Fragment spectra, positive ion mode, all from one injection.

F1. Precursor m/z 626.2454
# ++++ (>70%)
219.102 [C13H15O3+]
# +++ (30-70%)
291.124
# ++ (10-30%)
189.091 [C12H13O2+]
# + (<10%)
85.028 [C4H5O2+] / 97.029 / 127.039 / 137.060 [C8H9O2+] / 159.080 / 167.071 / 168.078 / 201.091 / 203.107 [C13H15O2+] / 231.102 [C14H15O3+] / 249.112 [C14H17O4+]
What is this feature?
C29H40NO14+; most likely C29H36O14 as [M+NH4]+. No structure assigned. Likely class: Lignan glycosides. Estimated probability 0.94. Elutes at 342 s.

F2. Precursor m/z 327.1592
# ++++ (>70%)
137.060 [C8H9O2+ loss of C12H14O2]
# +++ (30-70%)
133.065 [C9H9O+ loss of C11H14O3] / 163.075 [C10H11O2+ loss of C10H12O2]
# ++ (10-30%)
103.054 [C8H7+] / 131.049 [C9H7O+ loss of C11H16O3] / 135.080 [C9H11O+ loss of C11H12O3] / 151.075 [C9H11O2+ loss of C11H12O2]
# + (<10%)
105.070 [C8H9+] / 109.065 / 121.065 [C8H9O+] / 145.065 [C10H9O+ loss of C10H14O3] / 157.065 / 175.076 / 264.111
What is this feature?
The ion is C20H23O4+. Estimated probability 1.00. Elutes at 342 s.
Candidates, with the chance of each: Secoisolariciresinol, COc1cc(CC(CO)C(CO)Cc2ccc(O)c(OC)c2)ccc1O as [M+H-2H2O]+, p=0.30; COc1ccc2c(c1)CC(C1COc3ccc(OC)cc3C1)CO2 as [M+H]+, p=0.03; not listed, p=0.67

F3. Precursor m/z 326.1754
# ++++ (>70%)
248.084 [C17H12O2+•] / 263.107 [C18H15O2+ loss of C2H9NO]
# ++ (10-30%)
88.076 [C4H10NO+] / 232.088 [C17H12O+•] / 253.122 [C17H17O2+ loss of C3H7NO]
# + (<10%)
121.066 [C8H9O+] / 222.103 / 233.060 / 233.097 / 265.120 / 277.147 / 281.117 [C18H17O3+ loss of C2H7N] / 308.165 [C20H22NO2+ loss of H2O]
Identity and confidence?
The ion is C20H24NO3+. Estimated probability 0.99. Elutes at 343 s.

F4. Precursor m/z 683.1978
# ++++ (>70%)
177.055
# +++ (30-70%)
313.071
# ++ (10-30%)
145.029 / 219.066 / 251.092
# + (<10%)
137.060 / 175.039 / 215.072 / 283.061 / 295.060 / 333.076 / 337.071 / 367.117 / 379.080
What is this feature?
Unknown. Elutes at 344 s.

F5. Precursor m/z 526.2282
# ++++ (>70%)
167.070 [C9H11O3+]
# ++ (10-30%)
163.075 [C10H11O2+] / 193.086 [C11H13O3+]
# + (<10%)
131.049 / 151.075 [C9H11O2+] / 161.060 [C10H9O2+] / 177.091 / 179.070 / 181.086 [C10H13O3+] / 187.075 / 219.102 / 233.117 [C14H17O3+] / 323.127 / 355.153
What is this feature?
C25H36NO11+; most likely C25H32O11 as [M+NH4]+. No structure assigned. Likely class: Dibenzylbutane lignans. Estimated probability 0.99. Elutes at 348 s.

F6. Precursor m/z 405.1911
# ++++ (>70%)
167.070 [C9H11O3+]
# ++ (10-30%)
161.060 [C10H9O2+] / 163.076 [C10H11O2+] / 193.086 [C11H13O3+]
# + (<10%)
105.070 / 107.049 [C7H7O+] / 131.049 [C9H7O+] / 133.065 [C9H9O+] / 137.060 / 145.065 / 151.076 / 175.075 / 181.050 / 181.087
Best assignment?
The ion is C22H29O7+. Estimated probability 1.00. Elutes at 348 s.

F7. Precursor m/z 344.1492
# ++++ (>70%)
175.039 [C10H7O3+ loss of C9H15NO2]
# +++ (30-70%)
119.049 [C8H7O+] / 121.065 [C8H9O+ from *CCc1ccc(O)cc1] / 147.044 [C9H7O2+ coumaroyl acylium] / 207.065 [C11H11O4+ from *C(=O)C=Cc1cc(OC)c(O)c(OC)c1]
# + (<10%)
91.054 [C7H7+ benzyl/tropylium] / 93.070 [C7H9+] / 95.049 / 103.054 [C8H7+] / 157.040 / 192.042
Best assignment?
Neutral formula C19H21NO5 ([M+H]+); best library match N-trans-Sinapoyltyramine, SMILES N(CCc1ccc(O)cc1)C(=O)C=Cc1cc(OC)c(O)c(OC)c1. Class: Phenylpropanoids and polyketides / Cinnamic acids and derivatives. Elutes at 349 s.

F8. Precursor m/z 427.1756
# ++++ (>70%)
167.071 [C9H11O3+]
# +++ (30-70%)
107.049 [C7H7O+] / 213.092 [C14H13O2+]
# ++ (10-30%)
181.086 [C10H13O3+] / 191.070 [C11H11O3+] / 198.068 [C13H10O2+•] / 199.075 [C13H11O2+] / 215.107 [C14H15O2+] / 225.091 [C15H13O2+] / 243.102 [C15H15O3+ loss of C9H12O4]
# + (<10%)
121.064 [C8H9O+] / 161.060 [C10H9O2+] / 161.096 [C11H13O+] / 273.113 [C16H17O4+ loss of C8H10O3]
What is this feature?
Tentative composition C24H27O7+. Estimated probability 0.82. Elutes at 350 s.

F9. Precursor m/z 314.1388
# ++++ (>70%)
121.065 [C8H9O+ from *CCc1ccc(O)cc1] / 145.028 [C9H5O2+ loss of C9H15NO2] / 177.055 [C10H9O3+ feruloyl acylium]
# ++ (10-30%)
117.033 [C8H5O+ loss of C10H15NO3]
# + (<10%)
89.038 [C7H5+] / 91.054 [C7H7+ benzyl/tropylium] / 93.070 [C7H9+] / 95.049 [C6H7O+ from *c1ccc(O)cc1] / 103.054 [C8H7+] / 149.060 [C9H9O2+ from *C=Cc1ccc(O)c(OC)c1] / 163.039 [C9H7O3+ caffeoyl acylium] / 186.055 / 194.081 [C10H12NO3+ from *NC(=O)C=Cc1ccc(O)c(OC)c1]
Annotation?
feruloyltyramine, C18H19NO4, [M+H]+, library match (level 2). SMILES COc1cc(C=CC(=O)NCCc2ccc(O)cc2)ccc1O Stereochemistry is not determined. Compound class: Benzenoids / Phenols. Elutes at 352 s.

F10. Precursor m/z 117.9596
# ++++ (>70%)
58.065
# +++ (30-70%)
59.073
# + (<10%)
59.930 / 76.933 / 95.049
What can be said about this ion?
No confident match or formula. Elutes at 354 s.

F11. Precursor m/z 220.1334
# ++++ (>70%)
55.054 [C4H7+ loss of C9H11NO2] / 121.065 [C8H9O+ loss of C5H9NO]
# +++ (30-70%)
83.049 [C5H7O+ loss of C8H11NO]
# ++ (10-30%)
93.070 [C7H9+ loss of C6H9NO2] / 103.054 [C8H7+ loss of C5H11NO2]
# + (<10%)
53.039 / 91.054 [C7H7+ loss of C6H11NO2] / 95.049 / 100.076 [C5H10NO+ loss of C8H8O]
Identity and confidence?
Level 3: related to the [M+H]+ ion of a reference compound, CCCC=CC(=O)NCCc1ccc(O)cc1, with -CH2 (-14.0157 Da). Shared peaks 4, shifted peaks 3. Formula C13H17NO2, [M+H]+. Treat the relationship as a lead only. Elutes at 354 s.

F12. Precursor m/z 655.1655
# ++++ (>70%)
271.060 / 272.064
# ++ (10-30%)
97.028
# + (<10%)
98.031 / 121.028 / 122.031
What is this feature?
No confident match or formula. Elutes at 355 s.

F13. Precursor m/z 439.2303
# ++++ (>70%)
439.230 [precursor]
# ++ (10-30%)
133.101 [C10H13+] / 137.096 [C9H13O+]
# + (<10%)
81.070 [C6H9+] / 107.085 [C8H11+] / 109.028 [C6H5O2+] / 109.101 [C8H13+] / 121.100 [C9H13+] / 135.081 [C9H11O+] / 149.132 [C11H17+] / 191.143 [C13H19O+] / 238.231 / 250.815 / 277.176
Which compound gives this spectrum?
C21H36NaO8+; most likely C21H36O8 as [M+Na]+. No structure assigned. Estimated probability 0.93. Elutes at 357 s.

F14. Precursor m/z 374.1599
# ++++ (>70%)
175.039 [C10H7O3+ loss of C10H17NO3]
# +++ (30-70%)
147.044 [C9H7O2+] / 207.065 [C11H11O4+ loss of C9H13NO2]
# ++ (10-30%)
119.049 [C8H7O+] / 151.075 [C9H11O2+]
# + (<10%)
91.054 [C7H7+] / 137.060 / 167.070 / 168.078 / 179.071 / 207.043 / 207.088 / 250.109 / 253.743
Which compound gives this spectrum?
The ion is C20H24NO6+. Likely class: Cinnamic acids and derivatives. Estimated probability 1.00. Elutes at 357 s.

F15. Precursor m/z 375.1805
# ++++ (>70%)
137.060 [C8H9O2+]
# +++ (30-70%)
167.070 [C9H11O3+]
# ++ (10-30%)
131.049 [C9H7O+] / 163.075 [C10H11O2+]
# + (<10%)
103.054 [C8H7+] / 107.049 [C7H7O+] / 133.064 [C9H9O+] / 135.080 [C9H11O+] / 151.075 [C9H11O2+] / 175.039 [C10H7O3+] / 175.075 / 176.042 / 193.086 [C11H13O3+ loss of C10H14O3] / 208.069
Annotation?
The ion is C21H27O6+. Estimated probability 1.00. Elutes at 358 s.
Candidates, with the chance of each: COc1cc(CC(CO)C(CO)Cc2cc(OC)c(O)c(OC)c2)ccc1O as [M+H-H2O]+, p=0.18; COc1cc(CC2COCC2Cc2cc(OC)c(O)c(OC)c2)ccc1O as [M+H]+ (in silico), p=0.04; not listed, p=0.78

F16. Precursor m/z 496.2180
# ++++ (>70%)
137.059 [C8H9O2+]
# +++ (30-70%)
163.075 [C10H11O2+] / 167.070 [C9H11O3+]
# ++ (10-30%)
131.049 [C9H7O+] / 151.075 [C9H11O2+] / 175.076 [C11H11O2+]
# + (<10%)
133.065 [C9H9O+] / 187.075 [C12H11O2+] / 189.091 [C12H13O2+] / 193.086 [C11H13O3+] / 203.106 [C13H15O2+] / 261.092 / 293.117 / 325.143
Identity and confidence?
C24H34NO10+; most likely C24H30O10 as [M+NH4]+. No structure assigned. Estimated probability 0.98. Elutes at 358 s.

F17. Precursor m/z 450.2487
# ++++ (>70%)
151.076 [C9H11O2+]
# +++ (30-70%)
189.091 [C12H13O2+] / 201.091 [C13H13O2+] / 203.107 [C13H15O2+]
# ++ (10-30%)
177.091 [C11H13O2+] / 188.083 [C12H12O2+•] / 231.102 [C14H15O3+]
# + (<10%)
136.052 / 172.089 / 174.068 / 298.121 / 320.141 / 339.159 [C21H23O4+ loss of C3H13NO3] / 351.159 [C22H23O4+ loss of C2H13NO3]
Which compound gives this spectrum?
C24H36NO7+; most likely C24H32O7 as [M+NH4]+. No structure assigned. Likely class: Furanoid lignans. Estimated probability 0.99. Elutes at 359 s.
Candidates for C24H32O7 [M+NH4]+, with the chance of each: CCOC(c1ccc(OC)c(OC)c1)C1COC(c2ccc(OC)c(OC)c2)C1CO (in silico), p=0.07; 2,5-bis(3,4-dimethoxyphenyl)-3,4-bis(methoxymethyl)oxolane, COCC1C(c2ccc(OC)c(OC)c2)OC(c2ccc(OC)c(OC)c2)C1COC, p=0.06; COCC1C(c2ccc(OC)c(OC)c2)c2cc(OC)c(OC)cc2CC1(O)COC, p=0.03; not listed, p=0.84

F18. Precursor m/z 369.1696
# ++++ (>70%)
151.075 [C9H11O2+]
# +++ (30-70%)
201.091 [C13H13O2+ loss of C9H12O3]
# ++ (10-30%)
136.052 [C8H8O2+•] / 188.083 [C12H12O2+•] / 203.106 [C13H15O2+ loss of C9H10O3] / 231.102 [C14H15O3+ loss of C8H10O2]
# + (<10%)
172.088 / 175.039 [C10H7O3+ loss of C12H18O2] / 189.091 [C12H13O2+ loss of C10H12O3] / 213.091 [C14H13O2+ loss of C8H12O3] / 298.120 / 305.117 [C20H17O3+ loss of C2H8O2] / 320.140 / 324.134
Best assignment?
The ion is C22H25O5+. Estimated probability 1.00. Elutes at 359 s.

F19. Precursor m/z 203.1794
# ++++ (>70%)
81.070 [C6H9+ loss of C9H14] / 105.070 [C8H9+ loss of C7H14]
# +++ (30-70%)
69.070 [C5H9+ loss of C10H14] / 95.085 [C7H11+ loss of C8H12] / 119.086 [C9H11+ loss of C6H12] / 133.101 [C10H13+ loss of C5H10] / 147.117 [C11H15+ loss of C4H8]
# ++ (10-30%)
55.054 [C4H7+ loss of C11H16] / 67.054 [C5H7+ loss of C10H16] / 79.054 [C6H7+ loss of C9H16] / 91.054 [C7H7+ loss of C8H16] / 93.070 [C7H9+ loss of C8H14] / 109.101 [C8H13+ loss of C7H10] / 161.132 [C12H17+ loss of C3H6]
Identity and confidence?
The ion is C15H23+. Estimated probability 1.00. Elutes at 360 s.

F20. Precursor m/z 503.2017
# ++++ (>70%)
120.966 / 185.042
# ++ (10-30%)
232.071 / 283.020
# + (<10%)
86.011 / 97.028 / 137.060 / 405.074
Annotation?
No annotation. Elutes at 360 s.

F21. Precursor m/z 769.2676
# ++++ (>70%)
769.266 [precursor]
# +++ (30-70%)
381.115 [C16H22NaO9+] / 410.133 [C21H23NaO7+•]
# ++ (10-30%)
185.041 [C6H10NaO5+] / 201.036 [C6H10NaO6+] / 203.052 [C6H12NaO6+] / 365.120 [C16H22NaO8+] / 505.167 [C23H30NaO11+]
# + (<10%)
95.010 [C3H4NaO2+] / 395.110 [C20H20NaO7+] / 411.138 / 487.158 / 535.178 [C24H32NaO12+] / 585.192 [C28H34NaO12+ loss of C9H12O4]
Best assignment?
C37H46NaO16+; most likely C37H46O16 as [M+Na]+. No structure assigned. Likely class: Lignan glycosides. Estimated probability 0.98. Elutes at 360 s.

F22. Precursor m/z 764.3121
# ++++ (>70%)
191.070 [C11H11O3+]
# +++ (30-70%)
131.049 [C9H7O+] / 137.060 [C8H9O2+] / 151.039 [C8H7O3+] / 163.075 [C10H11O2+]
# ++ (10-30%)
181.050 [C9H9O4+] / 517.185
# + (<10%)
167.070 [C9H11O3+] / 175.075 [C11H11O2+] / 179.071 [C10H11O3+] / 205.086 [C12H13O3+] / 329.139 [C19H21O5+] / 355.118 [C20H19O6+] / 387.144 [C21H23O7+]
Best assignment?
C37H50NO16+; most likely C37H46O16 as [M+NH4]+. No structure assigned. Likely class: Lignan glycosides. Estimated probability 0.98. Elutes at 361 s.

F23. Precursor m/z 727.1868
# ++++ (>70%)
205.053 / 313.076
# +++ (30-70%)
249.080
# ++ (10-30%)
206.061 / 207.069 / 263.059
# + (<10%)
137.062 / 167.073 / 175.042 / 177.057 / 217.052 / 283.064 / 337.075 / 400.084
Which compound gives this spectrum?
Unknown. Elutes at 361 s.

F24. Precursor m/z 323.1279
# ++++ (>70%)
137.060 [C8H9O2+ loss of C12H10O2]
# +++ (30-70%)
161.060 [C10H9O2+ loss of C10H10O2]
# ++ (10-30%)
105.070 [C8H9+] / 133.064 [C9H9O+ loss of C11H10O3] / 199.075 [C13H11O2+ loss of C7H8O2] / 203.085 [C16H11+ loss of C4H8O4] / 231.081 [C17H11O+ loss of C3H8O3] / 263.107 [C18H15O2+ loss of C2H4O2] / 291.102 [C19H15O3+ loss of CH4O]
# + (<10%)
82.025 / 109.065 [C7H9O+] / 232.089 / 248.085 / 259.075 [C18H11O2+ loss of C2H8O2]
Identity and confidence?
The ion is C20H19O4+. Estimated probability 1.00. Elutes at 362 s.

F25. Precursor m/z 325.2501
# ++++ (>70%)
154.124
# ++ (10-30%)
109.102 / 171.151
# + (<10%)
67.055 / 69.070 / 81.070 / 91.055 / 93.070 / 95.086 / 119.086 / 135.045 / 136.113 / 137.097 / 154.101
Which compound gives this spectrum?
Not annotated. Elutes at 362 s.

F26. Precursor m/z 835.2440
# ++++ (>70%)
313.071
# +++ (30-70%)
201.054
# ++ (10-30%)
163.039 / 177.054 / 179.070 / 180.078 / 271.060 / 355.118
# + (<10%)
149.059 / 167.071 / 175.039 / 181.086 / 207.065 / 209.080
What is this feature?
Not annotated. Elutes at 366 s.

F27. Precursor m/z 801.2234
# ++++ (>70%)
207.066 [C11H11O4+] / 329.066 [C17H13O7+]
# +++ (30-70%)
147.044 [C9H7O2+] / 175.039 [C10H7O3+] / 177.055 [C10H9O3+]
# + (<10%)
119.049 / 145.028 [C9H5O2+] / 207.042 / 299.057 / 395.077 [C21H15O8+] / 413.088 / 431.100 / 449.111 / 627.472
What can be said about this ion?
C38H41O19+; most likely C38H40O19 as [M+H]+. No structure assigned. Likely class: Flavonoids. Estimated probability 0.97. Elutes at 366 s.

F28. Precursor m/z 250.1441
# ++++ (>70%)
55.054 [C4H7+ loss of C10H13NO3]
# +++ (30-70%)
83.049 [C5H7O+ loss of C9H13NO2]
# ++ (10-30%)
91.054 [C7H7+ loss of C7H13NO3] / 119.049 [C8H7O+ loss of C6H13NO2] / 151.075 [C9H11O2+ loss of C5H9NO]
# + (<10%)
54.027 / 72.074 / 95.049 / 185.928 / 197.855
What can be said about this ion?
The ion is C14H20NO3+. Estimated probability 1.00. Elutes at 367 s.

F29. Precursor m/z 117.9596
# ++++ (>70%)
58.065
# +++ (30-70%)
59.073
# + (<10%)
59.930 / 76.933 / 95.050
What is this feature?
Unassigned. Elutes at 368 s.

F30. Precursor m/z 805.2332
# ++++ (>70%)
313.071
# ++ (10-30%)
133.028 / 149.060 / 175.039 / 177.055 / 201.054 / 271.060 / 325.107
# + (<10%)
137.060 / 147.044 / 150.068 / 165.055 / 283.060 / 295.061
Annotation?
Unassigned. Elutes at 371 s.

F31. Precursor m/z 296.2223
# ++++ (>70%)
84.081 [C5H10N+] / 107.085 [C8H11+ loss of C9H19NO3]
# +++ (30-70%)
81.070 [C6H9+] / 93.070 [C7H9+] / 95.085 [C7H11+] / 97.065 [C6H9O+ loss of C11H21NO2] / 105.070 [C8H9+ loss of C9H21NO3] / 109.101 [C8H13+ loss of C9H17NO3] / 119.085 [C9H11+ loss of C8H19NO3] / 121.101 [C9H13+ loss of C8H17NO3] / 133.101 [C10H13+ loss of C7H17NO3] / 135.117 [C10H15+ loss of C7H15NO3] / 145.101 [C11H13+ loss of C6H17NO3]
# ++ (10-30%)
126.128 [C8H16N+ loss of C9H14O3]
Annotation?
The ion is C17H30NO3+. Estimated probability 1.00. Elutes at 371 s.

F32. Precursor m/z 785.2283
# ++++ (>70%)
207.065 [C11H11O4+] / 313.071 [C17H13O6+]
# +++ (30-70%)
175.039 [C10H7O3+]
# + (<10%)
119.049 / 147.044 [C9H7O2+] / 271.060 / 283.060 / 295.060 / 337.070 / 361.070 / 379.081 / 397.092 / 415.102 [C21H19O9+] / 433.113
Identity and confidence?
The ion is C38H41O18+. Likely class: Flavonoids. Estimated probability 1.00. Elutes at 381 s.

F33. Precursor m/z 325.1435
# ++++ (>70%)
151.075 [C9H11O2+ loss of C11H10O2]
# +++ (30-70%)
131.049 [C9H7O+ loss of C11H14O3] / 137.060 [C8H9O2+ loss of C12H12O2] / 163.075 [C10H11O2+ loss of C10H10O2]
# ++ (10-30%)
175.076 [C11H11O2+ loss of C9H10O2]
# + (<10%)
103.054 [C8H7+] / 136.052 / 154.123 / 187.076 [C12H11O2+ loss of C8H10O2] / 201.091 [C13H13O2+ loss of C7H8O2] / 233.097 [C17H13O+ loss of C3H8O3] / 261.091 [C18H13O2+ loss of C2H8O2] / 265.123 [C18H17O2+ loss of C2H4O2] / 293.118
What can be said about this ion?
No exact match. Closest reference: Secoisolariciresinol, COc1cc(CC(CO)C(CO)Cc2ccc(O)c(OC)c2)ccc1O ([M+H-2H2O]+ 327.1591), shifted by -2.0157 (-H2). (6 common, 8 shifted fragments) That gives C20H21O4+. Treat the relationship as a lead only. Elutes at 382 s.

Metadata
Sample origin: Piper
Acquired on: Orbitrap ID-X
Preparation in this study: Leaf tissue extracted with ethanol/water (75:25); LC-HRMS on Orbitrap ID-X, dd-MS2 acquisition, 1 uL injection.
Extract: ethanol/water 75:25
Material: leaf
Method: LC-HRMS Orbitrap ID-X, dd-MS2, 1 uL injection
Study: Piper Plants LC-HRMS Screening
Tags: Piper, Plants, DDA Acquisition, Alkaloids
